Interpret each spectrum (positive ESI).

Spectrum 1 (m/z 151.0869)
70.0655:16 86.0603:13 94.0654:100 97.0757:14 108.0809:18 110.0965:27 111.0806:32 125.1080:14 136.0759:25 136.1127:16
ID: Likely formula C8H10N2O ([M+H]+, ion C8H11N2O+). Retention time: 1.6 min.
Ranked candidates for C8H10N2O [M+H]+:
- Defenuron, CNC(=O)Nc1ccccc1 0.22
- 2-Aminoacetanilide, NCC(=O)Nc1ccccc1 0.09
- 7-methyl-3,4-dihydro-2H-pyrrolo[1,2-c]pyrimidin-1-one, Cc1ccc2n1C(=O)NCC2 0.09
- not listed 0.60
Peaks:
- m/z 70.0655 C4H8N+ (C4H3NO lost)
- m/z 86.0603 C4H8NO+ (C4H3N lost)
- m/z 94.0654 C6H8N+ (C2H3NO lost)
- m/z 97.0757 C5H9N2+ (C3H2O lost)
- m/z 108.0809 C7H10N+ (HNCO lost)
- m/z 111.0806 C7H11O+ (CN2 lost)

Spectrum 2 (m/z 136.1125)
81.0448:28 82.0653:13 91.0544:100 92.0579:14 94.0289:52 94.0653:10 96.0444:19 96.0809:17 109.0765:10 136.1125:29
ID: Ion formula C9H14N+; adduct and structure open. Class: Benzene and substituted derivatives. Retention time: 1.6 min.
Peaks:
- m/z 82.0653 C5H8N+ (C4H6 lost)
- m/z 91.0544 C7H7+ (C2H7N lost)
- m/z 94.0653 C6H8N+ (C3H6 lost)
- m/z 96.0809 C6H10N+ (C3H4 lost)
- m/z 136.1125 precursor

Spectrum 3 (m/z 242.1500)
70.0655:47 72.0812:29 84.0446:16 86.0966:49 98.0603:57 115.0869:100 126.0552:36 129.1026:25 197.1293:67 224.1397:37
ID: Best ion formula, uncertain: C11H20N3O3+. Retention time: 1.6 min.
Peaks:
- m/z 70.0655 C4H8N+
- m/z 72.0812 C4H10N+
- m/z 84.0446 C4H6NO+
- m/z 86.0966 C5H12N+
- m/z 98.0603 C5H8NO+
- m/z 115.0869 C5H11N2O+
- m/z 126.0552 C6H8NO2+
- m/z 129.1026 C6H13N2O+
- m/z 197.1293 C10H17N2O2+ (CH3NO lost)
- m/z 224.1397 C11H18N3O2+ (H2O lost)

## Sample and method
Species: Homo sapiens
Instrument: Q Exactive
Method: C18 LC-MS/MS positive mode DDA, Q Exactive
Material: tooth crown (enamel and dentin)
Treatment: hydrogen peroxide bleaching
Project: phase 3 300 human teeth samples
